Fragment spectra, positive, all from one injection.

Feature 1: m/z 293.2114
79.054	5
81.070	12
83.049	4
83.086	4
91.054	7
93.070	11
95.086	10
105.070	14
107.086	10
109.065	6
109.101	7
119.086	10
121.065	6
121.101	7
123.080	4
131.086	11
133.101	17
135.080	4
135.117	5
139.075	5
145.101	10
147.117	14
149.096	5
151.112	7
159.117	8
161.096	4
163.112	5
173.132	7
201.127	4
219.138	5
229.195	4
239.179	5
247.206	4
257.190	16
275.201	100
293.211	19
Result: The ion is C18H29O3+. Confidence 1.00. RT 9.9 min.
Peak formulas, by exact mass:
- 293.211: precursor
- 275.201: C18H27O2+ (loss of H2O)
- 257.190: C18H25O+ (loss of 2 H2O)
- 247.206: C17H27O+ (loss of CH2O2)
- 239.179: C18H23+ (loss of 3 H2O)
- 219.138: C14H19O2+ (loss of C4H10O)
- 173.132: C13H17+
- 163.112: C11H15O+
- 159.117: C12H15+
- 151.112: C10H15O+
- 149.096: C10H13O+
- 147.117: C11H15+
- 145.101: C11H13+
- 139.075: C8H11O2+
- 135.117: C10H15+
- 133.101: C10H13+
- 131.086: C10H11+
- 123.080: C8H11O+
- 121.101: C9H13+
- 121.065: C8H9O+
- 119.086: C9H11+
- 109.101: C8H13+
- 109.065: C7H9O+
- 107.086: C8H11+
- 105.070: C8H9+
- 95.086: C7H11+
- 93.070: C7H9+
- 91.054: C7H7+
- 83.049: C5H7O+
- 81.070: C6H9+
- 79.054: C6H7+

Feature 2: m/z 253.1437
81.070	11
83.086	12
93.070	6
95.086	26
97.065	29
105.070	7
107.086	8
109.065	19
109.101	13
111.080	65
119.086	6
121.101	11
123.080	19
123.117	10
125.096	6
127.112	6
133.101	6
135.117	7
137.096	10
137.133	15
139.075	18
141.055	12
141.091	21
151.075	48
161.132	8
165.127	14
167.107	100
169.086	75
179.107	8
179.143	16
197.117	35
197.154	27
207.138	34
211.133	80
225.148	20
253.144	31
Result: The ion is C14H21O4+. Confidence 1.00. RT 10.0 min.
Peak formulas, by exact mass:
- 253.144: precursor
- 225.148: C13H21O3+ (loss of CO)
- 211.133: C12H19O3+ (loss of C2H2O)
- 207.138: C13H19O2+ (loss of CH2O2)
- 197.154: C12H21O2+ (loss of C2O2)
- 197.117: C11H17O3+ (loss of C3H4O)
- 179.143: C12H19O+ (loss of C2H2O3)
- 179.107: C11H15O2+ (loss of C3H6O2)
- 169.086: C9H13O3+ (loss of C5H8O)
- 167.107: C10H15O2+ (loss of C4H6O2)
- 165.127: C11H17O+ (loss of C3H4O3)
- 161.132: C12H17+ (loss of C2H4O4)
- 151.075: C9H11O2+
- 141.091: C8H13O2+
- 141.055: C7H9O3+
- 139.075: C8H11O2+
- 137.133: C10H17+
- 137.096: C9H13O+
- 135.117: C10H15+
- 133.101: C10H13+
- 127.112: C8H15O+
- 125.096: C8H13O+
- 123.117: C9H15+
- 123.080: C8H11O+
- 121.101: C9H13+
- 119.086: C9H11+
- 111.080: C7H11O+
- 109.101: C8H13+
- 109.065: C7H9O+
- 107.086: C8H11+
- 105.070: C8H9+
- 97.065: C6H9O+
- 95.086: C7H11+
- 93.070: C7H9+
- 83.086: C6H11+
- 81.070: C6H9+

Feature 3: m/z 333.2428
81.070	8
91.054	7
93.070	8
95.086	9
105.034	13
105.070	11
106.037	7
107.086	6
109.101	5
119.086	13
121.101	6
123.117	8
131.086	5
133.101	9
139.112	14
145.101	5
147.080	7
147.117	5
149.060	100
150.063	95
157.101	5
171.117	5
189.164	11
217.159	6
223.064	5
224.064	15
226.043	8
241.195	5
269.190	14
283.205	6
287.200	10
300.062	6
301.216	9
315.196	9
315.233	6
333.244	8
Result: The ion is C21H33O3+. Confidence 0.99. RT 9.9 min.
Peak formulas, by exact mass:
- 333.244: precursor
- 315.233: C21H31O2+ (loss of H2O)
- 301.216: C20H29O2+ (loss of CH4O)
- 287.200: C19H27O2+ (loss of C2H6O)
- 283.205: C20H27O+ (loss of CH6O2)
- 269.190: C19H25O+ (loss of C2H8O2)
- 241.195: C18H25+ (loss of C3H8O3)
- 217.159: C15H21O+
- 189.164: C14H21+
- 171.117: C13H15+
- 157.101: C12H13+
- 149.060: C9H9O2+
- 147.117: C11H15+
- 147.080: C10H11O+
- 145.101: C11H13+
- 139.112: C9H15O+
- 133.101: C10H13+
- 131.086: C10H11+
- 123.117: C9H15+
- 121.101: C9H13+
- 119.086: C9H11+
- 109.101: C8H13+
- 107.086: C8H11+
- 105.070: C8H9+
- 105.034: C7H5O+
- 95.086: C7H11+
- 93.070: C7H9+
- 91.054: C7H7+
- 81.070: C6H9+

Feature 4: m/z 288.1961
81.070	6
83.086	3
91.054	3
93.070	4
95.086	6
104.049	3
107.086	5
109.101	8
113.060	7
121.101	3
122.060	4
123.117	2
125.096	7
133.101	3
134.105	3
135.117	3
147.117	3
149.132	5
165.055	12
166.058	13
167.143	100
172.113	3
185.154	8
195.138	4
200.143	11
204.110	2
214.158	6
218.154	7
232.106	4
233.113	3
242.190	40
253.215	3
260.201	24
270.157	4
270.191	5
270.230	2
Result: The ion is C18H26NO2+. Confidence 0.98. RT 10.0 min.
Peak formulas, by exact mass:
- 260.201: C17H26NO+ (loss of CO)
- 242.190: C17H24N+ (loss of CH2O2)
- 218.154: C14H20NO+ (loss of C4H6O)
- 214.158: C15H20N+ (loss of C3H6O2)
- 200.143: C14H18N+ (loss of C4H8O2)
- 195.138: C12H19O2+ (loss of C6H7N)
- 185.154: C11H21O2+
- 167.143: C11H19O+
- 149.132: C11H17+
- 125.096: C8H13O+
- 113.060: C6H9O2+
- 109.101: C8H13+
- 107.086: C8H11+
- 95.086: C7H11+
- 81.070: C6H9+

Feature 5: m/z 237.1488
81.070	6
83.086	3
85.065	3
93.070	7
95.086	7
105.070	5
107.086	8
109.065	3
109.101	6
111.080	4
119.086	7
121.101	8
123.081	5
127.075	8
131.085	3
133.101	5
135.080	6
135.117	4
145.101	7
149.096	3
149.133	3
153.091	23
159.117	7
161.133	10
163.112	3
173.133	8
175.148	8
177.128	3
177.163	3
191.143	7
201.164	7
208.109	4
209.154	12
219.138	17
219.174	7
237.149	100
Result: Likely formula C14H20O3 ([M+H]+, ion C14H21O3+). Confidence 0.70. RT 10.0 min.
Peak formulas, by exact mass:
- 237.149: precursor
- 219.138: C14H19O2+ (loss of H2O)
- 209.154: C13H21O2+ (loss of CO)
- 208.109: C12H16O3+•
- 191.143: C13H19O+ (loss of CH2O2)
- 177.128: C12H17O+ (loss of C2H4O2)
- 175.148: C13H19+ (loss of CH2O3)
- 173.133: C13H17+ (loss of CH2O2 + H2O)
- 163.112: C11H15O+ (loss of C3H6O2)
- 161.133: C12H17+ (loss of C2H4O3)
- 159.117: C12H15+ (loss of C2H6O3)
- 153.091: C9H13O2+ (loss of C5H8O)
- 149.133: C11H17+ (loss of C3H4O3)
- 149.096: C10H13O+ (loss of C4H8O2)
- 145.101: C11H13+ (loss of C3H8O3)
- 135.117: C10H15+
- 135.080: C9H11O+
- 133.101: C10H13+
- 131.085: C10H11+
- 127.075: C7H11O2+
- 123.081: C8H11O+
- 121.101: C9H13+
- 119.086: C9H11+
- 111.080: C7H11O+
- 109.101: C8H13+
- 109.065: C7H9O+
- 107.086: C8H11+
- 105.070: C8H9+
- 95.086: C7H11+
- 93.070: C7H9+
- 85.065: C5H9O+
- 83.086: C6H11+
- 81.070: C6H9+

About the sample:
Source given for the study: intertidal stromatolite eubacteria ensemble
Acquired on: Q Exactive
Method: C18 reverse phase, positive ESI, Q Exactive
Site: S1
Material: pool water (dissolved organic matter)
Setting: stromatolite barrage pool
Study: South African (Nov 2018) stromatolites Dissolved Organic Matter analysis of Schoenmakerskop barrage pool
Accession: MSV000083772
